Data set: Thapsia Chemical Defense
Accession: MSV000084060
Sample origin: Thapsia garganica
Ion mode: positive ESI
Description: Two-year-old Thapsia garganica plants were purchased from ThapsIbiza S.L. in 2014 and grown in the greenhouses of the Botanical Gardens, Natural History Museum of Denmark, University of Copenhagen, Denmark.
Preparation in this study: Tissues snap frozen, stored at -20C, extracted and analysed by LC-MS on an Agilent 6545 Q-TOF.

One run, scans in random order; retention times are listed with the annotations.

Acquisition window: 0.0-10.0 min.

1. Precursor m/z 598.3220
377.1929:100[C21H29O6+] 189.0898:86[C12H13O2+] 259.0948:82[C15H15O4+] 233.0790:54[C13H13O4+] 143.0834:38 377.1553:37 161.0958:31[C11H13O+] 277.1059:31[C15H17O5+] 421.2182:30[C23H33O7+] 55.0525:30 278.1071:30[C22H14+•] 231.0996:29[C14H15O3+] 395.1753:28 43.0167:28[C2H3O+] 207.0986:28 217.0821:28 511.0072:27 215.1060:24[C14H15O2+] 87.0422:23 251.0897:21[C13H15O5+] 165.0928:20 295.1137:19 249.1106:15[C14H17O4+] 172.0841:14 288.1682:13 171.0765:13 251.1238:13 101.0221:10[C4H5O3+] 450.8533:9 147.0818:8 185.0552:8 416.1776:7 233.9549:7 396.1628:7[C19H26NO8+] 210.1330:7[C8H20NO5+] 328.1812:6
2. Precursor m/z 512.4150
89.0595:100[C4H9O2+] 327.1999:63[C14H31O8+] 133.0861:46[C6H13O3+] 177.1122:41[C8H17O4+] 176.1496:19 60.0448:18 88.9282:10 288.9475:8 309.1878:6 89.1082:4 177.1469:3
3. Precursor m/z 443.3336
443.3318:100[precursor] 261.1283:15[C10H22NaO6+] 55.0533:12[C4H7+] 331.9963:9 119.0855:9[C9H11+] 356.1610:8 188.9836:7 260.0188:6 112.9972:4 119.1135:1 261.2069:1[C14H29O4+] 195.1049:1
4. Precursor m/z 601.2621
601.2610:100[precursor] 341.1350:22 541.2391:22[C28H38NaO9+] 501.2061:7[C25H34NaO9+] 441.1874:6 253.0814:5[C14H14NaO3+] 213.0904:4[C14H13O2+] 353.1358:3 453.1856:3[C24H30NaO7+] 146.0525:2 401.1939:2 171.0794:2[C12H11O+] 319.1561:1 271.1329:1[C17H19O3+] 423.1762:1[C23H28NaO6+] 192.0753:1 361.1611:1 207.0631:1 513.2164:1 331.1648:1[C21H24NaO2+] 91.0529:1[C7H7+] 83.0498:1[C5H7O+] 147.0777:1[C8H12NaO+] 341.2029:1 341.9588:1 502.2093:1 313.1410:1 292.1066:1 442.3739:1 541.3444:1 425.1920:1 159.1159:1
5. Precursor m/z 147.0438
119.0487:100[C8H7O+] 106.0041:99 147.0436:96[precursor] 91.0533:28[C7H7+] 65.0381:11[C5H5+] 117.0101:6 106.0433:4 110.9706:3 119.0893:3 65.0110:3 119.1201:2 72.9941:2
6. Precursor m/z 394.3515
195.1223:100[C8H19O5+] 89.0593:13 377.3258:12[C21H45O5+] 133.0848:11 45.0324:3 151.0952:3 63.0435:3 99.1149:3 103.0756:3 140.0004:3 377.2877:3 87.0545:3 83.0464:3 195.1898:3 315.0533:2 274.1127:2 107.0698:2 283.1181:2 208.0907:2 189.0937:2 209.0816:2
7. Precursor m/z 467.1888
467.1868:100[precursor] 421.1843:53[C20H30NaO8+] 378.1651:23 405.1882:21[C20H30NaO7+] 449.1797:8[C21H30NaO9+] 203.0505:6 379.1724:5 120.0811:5 363.1338:5 186.2232:3 343.1128:2 405.4598:2 405.2327:2 259.0359:1 378.2866:1 395.0632:1 363.0039:1 379.2079:1 70.0636:1 306.7373:1 130.1587:1

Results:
1 (598.3220): Composition C30H48NO11+; not identified further. Retention 3.5 min.
2 (512.4150): Likely formula C26H54O8 ([M+NH4]+, ion C26H58NO8+). Retention 7.4 min.
Candidates for C26H54O8 [M+NH4]+, with the chance of each: 0.30 Dodecylheptaglycol, CCCCCCCCCCCCOCCOCCOCCOCCOCCOCCOCCO; 0.05 CCCCCCCCCCC(C)OCCOCCOCCOCCOCCOCCOCCO (in silico); 0.65 not listed
3 (443.3336): Likely formula C23H48O6 ([M+Na]+, ion C23H48NaO6+). This ion alone may not settle the call. Retention 4.0 min.
4 (601.2621): Likely formula C30H42O11 ([M+Na]+, ion C30H42NaO11+). Retention 3.4 min.
5 (147.0438): Composition C9H7O2+; not identified further. Retention 1.5 min.
6 (394.3515): Likely formula C21H44O5 ([M+NH4]+, ion C21H48NO5+). Likely class: Organooxygen compounds. Retention 4.1 min.
Candidates for C21H44O5 [M+NH4]+, with the chance of each: 0.26 2-[2-[2-(2-tridecoxyethoxy)ethoxy]ethoxy]ethanol, CCCCCCCCCCCCCOCCOCCOCCOCCO; 0.03 2-[2-[2-[2-(11-methyldodecoxy)ethoxy]ethoxy]ethoxy]ethanol, CC(C)CCCCCCCCCCOCCOCCOCCOCCO; 0.71 not listed
7 (467.1888): Likely formula C21H32O10 ([M+Na]+, ion C21H32NaO10+). Retention 1.3 min.
